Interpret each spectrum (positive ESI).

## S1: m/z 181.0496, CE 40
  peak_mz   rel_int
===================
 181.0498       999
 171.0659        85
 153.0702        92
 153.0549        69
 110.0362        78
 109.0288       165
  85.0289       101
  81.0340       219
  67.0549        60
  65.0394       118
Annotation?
The ion is C9H9O4+. Estimated probability 1.00. Retention 4 s.
Fragment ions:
- 181.0498: C9H9O4+ precursor
- 153.0549: C8H9O3+
- 110.0362: C6H6O2+•
- 109.0288: C6H5O2+
- 85.0289: C4H5O2+
- 81.0340: C5H5O+
- 67.0549: C5H7+
- 65.0394: C5H5+

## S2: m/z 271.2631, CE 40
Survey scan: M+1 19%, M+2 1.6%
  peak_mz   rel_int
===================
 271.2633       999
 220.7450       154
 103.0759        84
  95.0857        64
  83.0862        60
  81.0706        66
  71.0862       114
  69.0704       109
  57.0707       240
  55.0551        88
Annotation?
Ion C17H35O2+, likely [M+H]+ of C17H34O2; structure open. Likely class: Fatty Acyls. Estimated probability 0.93. Retention 4 s.
Fragment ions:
- 271.2633: C17H35O2+ precursor
- 103.0759: C5H11O2+
- 95.0857: C7H11+
- 83.0862: C6H11+
- 81.0706: C6H9+
- 71.0862: C5H11+
- 69.0704: C5H9+
- 57.0707: C4H9+
- 55.0551: C4H7+

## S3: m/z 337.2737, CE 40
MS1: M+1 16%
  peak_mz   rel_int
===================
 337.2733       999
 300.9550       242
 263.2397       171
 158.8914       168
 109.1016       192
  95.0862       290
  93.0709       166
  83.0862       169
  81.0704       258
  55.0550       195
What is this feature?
The ion is C21H37O3+. Estimated probability 1.00. Retention 5 s.
Fragment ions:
- 337.2733: C21H37O3+ precursor
- 109.1016: C8H13+
- 95.0862: C7H11+
- 93.0709: C7H9+
- 83.0862: C6H11+
- 81.0704: C6H9+
- 55.0550: C4H7+

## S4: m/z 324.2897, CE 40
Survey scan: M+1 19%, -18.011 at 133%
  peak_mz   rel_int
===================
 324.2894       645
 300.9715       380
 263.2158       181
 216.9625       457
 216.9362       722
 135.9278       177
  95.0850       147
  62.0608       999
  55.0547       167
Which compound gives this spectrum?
N-acylethanolamine; NAE 18:2; C20H37NO2; [M+H]+. Retention 5 s.
Fragment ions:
- 324.2894: C20H38NO2+ precursor
- 95.0850: C7H11+
- 62.0608: C2H8NO+
- 55.0547: C4H7+

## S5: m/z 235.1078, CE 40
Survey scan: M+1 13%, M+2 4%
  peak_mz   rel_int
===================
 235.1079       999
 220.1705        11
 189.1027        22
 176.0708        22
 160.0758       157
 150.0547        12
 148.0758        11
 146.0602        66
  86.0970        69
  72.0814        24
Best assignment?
Ion C12H15N2O3+, likely [M+H]+ of C12H14N2O3; structure open. Estimated probability 0.88. Retention 3 s.
Structure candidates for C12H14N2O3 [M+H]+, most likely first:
- O=C(CO)NCCc1c[nH]c2ccc(O)cc12 (in silico) 5%
- O=C(O)N1CC2CC(C1)c1cccc(=O)n1C2 (in silico) 3%
- O=C(O)C1NCC2CC1Cn1c2cccc1=O (in silico) 3%
- not listed 89%
Fragment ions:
- 235.1079: C12H15N2O3+ precursor
- 189.1027: C11H13N2O+
- 176.0708: C10H10NO2+
- 160.0758: C10H10NO+
- 150.0547: C8H8NO2+
- 148.0758: C9H10NO+
- 146.0602: C9H8NO+
- 72.0814: C4H10N+

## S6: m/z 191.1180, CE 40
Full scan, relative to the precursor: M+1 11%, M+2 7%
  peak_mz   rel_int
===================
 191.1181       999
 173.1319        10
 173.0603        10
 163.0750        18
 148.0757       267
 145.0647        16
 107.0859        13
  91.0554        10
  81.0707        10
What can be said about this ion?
The ion is C11H15N2O+. Likely class: Lupin alkaloids. Possibly formed in the source. Estimated probability 1.00. Retention 4 s.
Fragment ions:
- 191.1181: C11H15N2O+ precursor
- 148.0757: C9H10NO+
- 145.0647: C10H9O+
- 107.0859: C8H11+

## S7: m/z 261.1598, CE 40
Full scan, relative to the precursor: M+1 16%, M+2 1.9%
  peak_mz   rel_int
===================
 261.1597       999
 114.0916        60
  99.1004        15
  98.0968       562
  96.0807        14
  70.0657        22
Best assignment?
The ion is C15H21N2O2+. Estimated probability 1.00. Retention 3 s.
Fragment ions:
- 261.1597: C15H21N2O2+ precursor
- 114.0916: C6H12NO+
- 98.0968: C6H12N+

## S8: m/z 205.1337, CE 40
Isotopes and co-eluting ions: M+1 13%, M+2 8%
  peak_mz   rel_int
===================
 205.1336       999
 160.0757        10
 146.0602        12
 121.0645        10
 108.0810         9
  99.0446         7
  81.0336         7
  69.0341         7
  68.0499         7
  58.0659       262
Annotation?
Ion C12H17N2O+, likely [M+H]+ of C12H16N2O; structure open. Estimated probability 0.91. Retention 3 s.
Structure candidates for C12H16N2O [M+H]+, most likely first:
- N-Methylcytisine, CN1CC2CC(C1)c1cccc(=O)n1C2 48%
- not listed 52%
Fragment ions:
- 205.1336: C12H17N2O+ precursor
- 146.0602: C9H8NO+
- 58.0659: C3H8N+

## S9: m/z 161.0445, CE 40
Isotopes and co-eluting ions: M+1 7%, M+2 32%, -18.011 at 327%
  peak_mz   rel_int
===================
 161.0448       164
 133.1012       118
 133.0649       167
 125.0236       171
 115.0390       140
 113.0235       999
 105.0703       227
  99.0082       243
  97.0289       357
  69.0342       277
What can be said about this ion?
The ion is C6H9O5+. Estimated probability 1.00. Retention 4 s.
Structure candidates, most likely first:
- Glucono-1,5-lactone, O=C1OC(CO)C(O)C(O)C1O as [M+H-H2O]+ 23%
- ribo-Hexos-3-ulose, O=CC(O)C(=O)C(O)C(O)CO as [M+H-H2O]+ 11%
- 3-dehydrolevoglucosan, O=C1C(O)C2COC(O2)C1O as [M+H]+ 9%
- Gluconic acid, O=C(O)C(O)C(O)C(O)C(O)CO as [M+H-2H2O]+ 5%
- not listed 52%
Fragment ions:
- 161.0448: C6H9O5+ precursor
- 125.0236: C6H5O3+
- 115.0390: C5H7O3+
- 113.0235: C5H5O3+
- 99.0082: C4H3O3+
- 97.0289: C5H5O2+
- 69.0342: C4H5O+

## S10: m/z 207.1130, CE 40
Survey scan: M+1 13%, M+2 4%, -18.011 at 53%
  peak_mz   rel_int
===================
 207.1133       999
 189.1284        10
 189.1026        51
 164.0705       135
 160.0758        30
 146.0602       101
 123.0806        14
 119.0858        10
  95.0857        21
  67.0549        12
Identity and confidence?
Ion C11H15N2O2+, likely [M+H]+ of C11H14N2O2; structure open. Estimated probability 0.98. Retention 3 s.
Fragment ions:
- 207.1133: C11H15N2O2+ precursor
- 189.1026: C11H13N2O+
- 164.0705: C9H10NO2+
- 160.0758: C10H10NO+
- 146.0602: C9H8NO+
- 123.0806: C8H11O+
- 119.0858: C9H11+
- 95.0857: C7H11+
- 67.0549: C5H7+

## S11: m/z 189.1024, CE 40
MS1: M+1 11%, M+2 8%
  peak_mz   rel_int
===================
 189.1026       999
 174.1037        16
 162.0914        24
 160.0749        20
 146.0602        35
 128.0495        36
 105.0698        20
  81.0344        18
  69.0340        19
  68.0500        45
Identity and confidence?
Tentative composition C11H13N2O+. Estimated probability 0.83. Retention 4 s.
Fragment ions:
- 189.1026: C11H13N2O+ precursor
- 162.0914: C10H12NO+
- 146.0602: C9H8NO+
- 128.0495: C9H6N+
- 105.0698: C8H9+
- 81.0344: C5H5O+
- 69.0340: C4H5O+
- 68.0500: C4H6N+

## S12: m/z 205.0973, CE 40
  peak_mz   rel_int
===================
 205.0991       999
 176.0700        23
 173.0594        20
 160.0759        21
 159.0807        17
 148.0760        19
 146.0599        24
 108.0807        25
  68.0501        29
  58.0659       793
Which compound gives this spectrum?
The ion is C11H13N2O2+. Estimated probability 0.95. Retention 4 s.
Fragment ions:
- 205.0991: C11H13N2O2+ precursor
- 58.0659: C3H8N+

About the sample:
Source: Triticum aestivum
Instrument: Thermo Q Exactive HF-X Orbitrap
Method: positive polarity, C18
Extract: 80% methanol
Strain: Zhengmai 7698
Material: grain
Run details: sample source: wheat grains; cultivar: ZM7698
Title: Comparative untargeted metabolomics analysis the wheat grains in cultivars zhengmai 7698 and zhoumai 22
